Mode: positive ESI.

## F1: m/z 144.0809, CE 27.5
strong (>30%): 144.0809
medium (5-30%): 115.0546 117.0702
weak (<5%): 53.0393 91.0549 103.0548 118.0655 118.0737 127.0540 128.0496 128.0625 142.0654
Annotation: Composition C10H10N+; not identified further. Estimated probability 1.00.
Fragment ions: 144.0809 C10H10N+ precursor; 128.0496 C9H6N+ (CH4 lost); 127.0540 C10H7+ (NH3 lost); 118.0655 C8H8N+ (C2H2 lost); 117.0702 C9H9+ (HCN lost); 115.0546 C9H7+ (CH3N lost); 103.0548 C8H7+ (C2H3N lost); 91.0549 C7H7+ (C3H3N lost)

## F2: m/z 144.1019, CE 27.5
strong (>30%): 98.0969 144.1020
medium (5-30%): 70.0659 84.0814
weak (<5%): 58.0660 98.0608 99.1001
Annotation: Composition C7H14NO2+; not identified further. Estimated probability 1.00.
Fragment ions: 144.1020 C7H14NO2+ precursor; 98.0969 C6H12N+ (CH2O2 lost); 84.0814 C5H10N+ (C2H4O2 lost); 70.0659 C4H8N+ (C3H6O2 lost)

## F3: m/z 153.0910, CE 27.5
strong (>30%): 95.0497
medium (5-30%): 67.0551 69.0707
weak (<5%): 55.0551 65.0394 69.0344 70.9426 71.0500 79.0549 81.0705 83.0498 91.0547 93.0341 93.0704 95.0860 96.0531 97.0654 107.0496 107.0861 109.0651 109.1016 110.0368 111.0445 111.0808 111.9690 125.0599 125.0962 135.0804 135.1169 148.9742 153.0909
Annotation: Composition C9H13O2+; not identified further. Estimated probability 1.00.
Fragment ions: 153.0909 C9H13O2+ precursor; 125.0599 C7H9O2+ (C2H4 lost); 111.0808 C7H11O+ (C2H2O lost); 111.0445 C6H7O2+ (C3H6 lost); 107.0861 C8H11+ (CH2O2 lost); 95.0497 C6H7O+ (C3H6O lost); 93.0704 C7H9+ (C2H4O2 lost); 69.0707 C5H9+ (C4H4O2 lost); 67.0551 C5H7+ (C4H6O2 lost); 65.0394 C5H5+ (C4H8O2 lost); 55.0551 C4H7+ (C5H6O2 lost)

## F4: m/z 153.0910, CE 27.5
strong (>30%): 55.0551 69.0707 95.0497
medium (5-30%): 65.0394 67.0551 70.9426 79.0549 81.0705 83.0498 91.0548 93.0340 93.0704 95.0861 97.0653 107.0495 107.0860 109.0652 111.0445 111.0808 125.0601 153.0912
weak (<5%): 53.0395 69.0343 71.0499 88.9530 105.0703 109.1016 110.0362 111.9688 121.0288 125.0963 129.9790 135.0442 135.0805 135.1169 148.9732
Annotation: Likely formula C9H12O2 ([M+H]+, ion C9H13O2+). Estimated probability 0.95.
Possible structures for C9H12O2 [M+H]+ (probability): 2-Propenyl 2,4-hexadienoate, C=CCOC(=O)C=CC=CC (10%); not listed (90%)
Fragment ions: 153.0912 C9H13O2+ precursor; 135.0805 C9H11O+ (H2O lost); 125.0601 C7H9O2+ (C2H4 lost); 111.0808 C7H11O+ (C2H2O lost); 111.0445 C6H7O2+ (C3H6 lost); 109.1016 C8H13+ (CO2 lost); 109.0652 C7H9O+ (C2H4O lost); 107.0860 C8H11+ (CH2O2 lost); 107.0495 C7H7O+ (C2H6O lost); 97.0653 C6H9O+ (C3H4O lost); 95.0861 C7H11+ (C2H2O2 lost); 95.0497 C6H7O+ (C3H6O lost); 93.0704 C7H9+ (C2H4O2 lost); 93.0340 C6H5O+ (C3H8O lost); 91.0548 C7H7+ (C2H6O2 lost); 83.0498 C5H7O+ (C4H6O lost); 81.0705 C6H9+ (C3H4O2 lost); 79.0549 C6H7+ (C3H6O2 lost); 69.0707 C5H9+ (C4H4O2 lost); 67.0551 C5H7+ (C4H6O2 lost); 65.0394 C5H5+ (C4H8O2 lost); 55.0551 C4H7+ (C5H6O2 lost)

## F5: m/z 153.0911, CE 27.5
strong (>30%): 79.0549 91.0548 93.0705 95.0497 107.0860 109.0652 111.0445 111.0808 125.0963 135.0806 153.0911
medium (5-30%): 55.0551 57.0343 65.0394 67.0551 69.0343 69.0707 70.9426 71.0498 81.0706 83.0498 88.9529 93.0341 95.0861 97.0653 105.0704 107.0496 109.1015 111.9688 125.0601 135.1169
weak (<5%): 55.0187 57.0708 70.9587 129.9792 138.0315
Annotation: Composition C9H13O2+; not identified further. Estimated probability 1.00.
Fragment ions: 153.0911 C9H13O2+ precursor; 135.0806 C9H11O+ (H2O lost); 125.0963 C8H13O+ (CO lost); 125.0601 C7H9O2+ (C2H4 lost); 111.0808 C7H11O+ (C2H2O lost); 111.0445 C6H7O2+ (C3H6 lost); 109.1015 C8H13+ (CO2 lost); 109.0652 C7H9O+ (C2H4O lost); 107.0860 C8H11+ (CH2O2 lost); 107.0496 C7H7O+ (C2H6O lost); 105.0704 C8H9+ (CH4O2 lost); 97.0653 C6H9O+ (C3H4O lost); 95.0861 C7H11+ (C2H2O2 lost); 95.0497 C6H7O+ (C3H6O lost); 93.0705 C7H9+ (C2H4O2 lost); 93.0341 C6H5O+ (C3H8O lost); 91.0548 C7H7+ (C2H6O2 lost); 83.0498 C5H7O+ (C4H6O lost); 81.0706 C6H9+ (C3H4O2 lost); 79.0549 C6H7+ (C3H6O2 lost); 71.0498 C4H7O+ (C5H6O lost); 69.0707 C5H9+ (C4H4O2 lost); 69.0343 C4H5O+ (C5H8O lost); 67.0551 C5H7+ (C4H6O2 lost); 65.0394 C5H5+ (C4H8O2 lost); 57.0708 C4H9+ (C5H4O2 lost); 57.0343 C3H5O+ (C6H8O lost); 55.0551 C4H7+ (C5H6O2 lost); 55.0187 C3H3O+ (C6H10O lost)

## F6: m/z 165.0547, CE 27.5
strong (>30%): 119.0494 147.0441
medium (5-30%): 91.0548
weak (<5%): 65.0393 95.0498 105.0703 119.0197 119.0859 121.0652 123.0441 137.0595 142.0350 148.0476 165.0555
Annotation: [M+H]+ of p-coumaric acid (C9H8O3); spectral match. O=C(O)C=Cc1ccc(O)cc1 The isomer 3-hydroxycinnamic acid (O=C(O)C=Cc1cccc(O)c1) fits about as well. Class: Phenylpropanoids and polyketides > Cinnamic acids and derivatives.
Fragment ions: 165.0555 C9H9O3+ precursor; 147.0441 C9H7O2+ (H2O lost); 123.0441 C7H7O2+ (C2H2O lost); 119.0494 C8H7O+ (CH2O2 lost); 95.0498 C6H7O+ (C3H2O2 lost); 91.0548 C7H7+ (C2H2O3 lost); 65.0393 C5H5+

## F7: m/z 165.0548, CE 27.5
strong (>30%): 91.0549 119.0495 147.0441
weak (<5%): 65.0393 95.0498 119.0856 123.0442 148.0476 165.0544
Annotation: Putatively p-coumaric acid (C9H8O3, [M+H]+): O=C(O)C=Cc1ccc(O)cc1 The isomer 3-hydroxycinnamic acid (O=C(O)C=Cc1cccc(O)c1) fits about as well.
Fragment ions: 165.0544 C9H9O3+ precursor; 147.0441 C9H7O2+ (H2O lost); 123.0442 C7H7O2+ (C2H2O lost); 119.0495 C8H7O+ (CH2O2 lost); 95.0498 C6H7O+ (C3H2O2 lost); 91.0549 C7H7+ (C2H2O3 lost); 65.0393 C5H5+

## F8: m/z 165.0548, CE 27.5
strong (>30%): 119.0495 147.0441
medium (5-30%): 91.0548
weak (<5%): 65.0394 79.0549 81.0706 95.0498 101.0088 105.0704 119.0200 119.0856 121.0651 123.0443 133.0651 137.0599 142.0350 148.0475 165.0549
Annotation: [M+H]+ of p-coumaric acid (C9H8O3); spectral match. O=C(O)C=Cc1ccc(O)cc1 The spectrum does not separate it from 3-hydroxycinnamic acid (O=C(O)C=Cc1cccc(O)c1).
Fragment ions: 165.0549 C9H9O3+ precursor; 147.0441 C9H7O2+ (H2O lost); 123.0443 C7H7O2+ (C2H2O lost); 119.0495 C8H7O+ (CH2O2 lost); 95.0498 C6H7O+ (C3H2O2 lost); 91.0548 C7H7+ (C2H2O3 lost); 65.0394 C5H5+

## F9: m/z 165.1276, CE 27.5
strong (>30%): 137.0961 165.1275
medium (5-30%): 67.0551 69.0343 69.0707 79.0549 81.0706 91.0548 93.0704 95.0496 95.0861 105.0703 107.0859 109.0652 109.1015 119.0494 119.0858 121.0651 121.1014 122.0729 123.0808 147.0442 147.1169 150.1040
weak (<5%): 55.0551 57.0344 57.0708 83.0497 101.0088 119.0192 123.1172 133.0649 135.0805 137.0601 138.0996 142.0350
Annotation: Composition C11H17O+; not identified further. Estimated probability 1.00.
Fragment ions: 165.1275 C11H17O+ precursor; 147.1169 C11H15+ (H2O lost); 137.0961 C9H13O+ (C2H4 lost); 123.1172 C9H15+ (C2H2O lost); 123.0808 C8H11O+ (C3H6 lost); 121.1014 C9H13+ (C2H4O lost); 121.0651 C8H9O+ (C3H8 lost); 119.0858 C9H11+ (C2H6O lost); 109.1015 C8H13+ (C3H4O lost); 109.0652 C7H9O+ (C4H8 lost); 107.0859 C8H11+ (C3H6O lost); 105.0703 C8H9+ (C3H8O lost); 95.0861 C7H11+ (C4H6O lost); 95.0496 C6H7O+ (C5H10 lost); 93.0704 C7H9+ (C4H8O lost); 91.0548 C7H7+ (C4H10O lost); 81.0706 C6H9+ (C5H8O lost); 79.0549 C6H7+ (C5H10O lost); 69.0707 C5H9+ (C6H8O lost); 69.0343 C4H5O+ (C7H12 lost); 67.0551 C5H7+ (C6H10O lost); 55.0551 C4H7+

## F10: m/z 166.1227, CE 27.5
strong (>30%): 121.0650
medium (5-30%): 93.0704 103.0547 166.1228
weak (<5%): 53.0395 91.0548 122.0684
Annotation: Composition C10H16NO+; not identified further. Estimated probability 1.00.
Fragment ions: 166.1228 C10H16NO+ precursor; 121.0650 C8H9O+ (C2H7N lost); 103.0547 C8H7+ (C2H9NO lost); 93.0704 C7H9+ (C3H7NO lost); 91.0548 C7H7+ (C3H9NO lost)

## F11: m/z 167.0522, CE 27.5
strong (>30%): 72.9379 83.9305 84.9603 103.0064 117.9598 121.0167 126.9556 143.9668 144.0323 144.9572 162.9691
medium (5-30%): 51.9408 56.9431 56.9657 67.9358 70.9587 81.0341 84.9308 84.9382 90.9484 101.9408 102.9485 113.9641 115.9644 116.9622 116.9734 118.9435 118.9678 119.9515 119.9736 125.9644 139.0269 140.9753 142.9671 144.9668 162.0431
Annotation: No annotation.

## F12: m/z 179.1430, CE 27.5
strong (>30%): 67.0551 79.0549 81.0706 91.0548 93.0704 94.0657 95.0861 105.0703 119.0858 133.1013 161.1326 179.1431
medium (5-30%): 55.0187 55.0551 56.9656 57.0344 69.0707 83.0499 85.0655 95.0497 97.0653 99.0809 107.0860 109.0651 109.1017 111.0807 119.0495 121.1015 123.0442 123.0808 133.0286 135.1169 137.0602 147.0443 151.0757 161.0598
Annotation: Composition C12H19O+; not identified further. Estimated probability 1.00.
Possible structures for C12H18O [M+H]+ (probability): 2-(cyclohexen-1-yl)cyclohexan-1-one, O=C1CCCCC1C1=CCCCC1 (11%); not listed (89%)
Fragment ions: 179.1431 C12H19O+ precursor; 161.1326 C12H17+ (H2O lost); 135.1169 C10H15+ (C2H4O lost); 133.1013 C10H13+ (C2H6O lost); 123.0808 C8H11O+ (C4H8 lost); 121.1015 C9H13+ (C3H6O lost); 119.0858 C9H11+ (C3H8O lost); 111.0807 C7H11O+ (C5H8 lost); 109.1017 C8H13+ (C4H6O lost); 109.0651 C7H9O+ (C5H10 lost); 107.0860 C8H11+ (C4H8O lost); 105.0703 C8H9+ (C4H10O lost); 99.0809 C6H11O+ (C6H8 lost); 97.0653 C6H9O+ (C6H10 lost); 95.0861 C7H11+ (C5H8O lost); 95.0497 C6H7O+ (C6H12 lost); 93.0704 C7H9+ (C5H10O lost); 91.0548 C7H7+ (C5H12O lost); 85.0655 C5H9O+ (C7H10 lost); 83.0499 C5H7O+ (C7H12 lost); 81.0706 C6H9+ (C6H10O lost); 79.0549 C6H7+; 69.0707 C5H9+; 67.0551 C5H7+; 57.0344 C3H5O+; 55.0551 C4H7+; 55.0187 C3H3O+

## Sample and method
Organism listed for the study: Tamarindus indica
Acquired on: Q Exactive
Project: Reference metabolome of Tamarindus indica, several tissues, redundant spectra removed
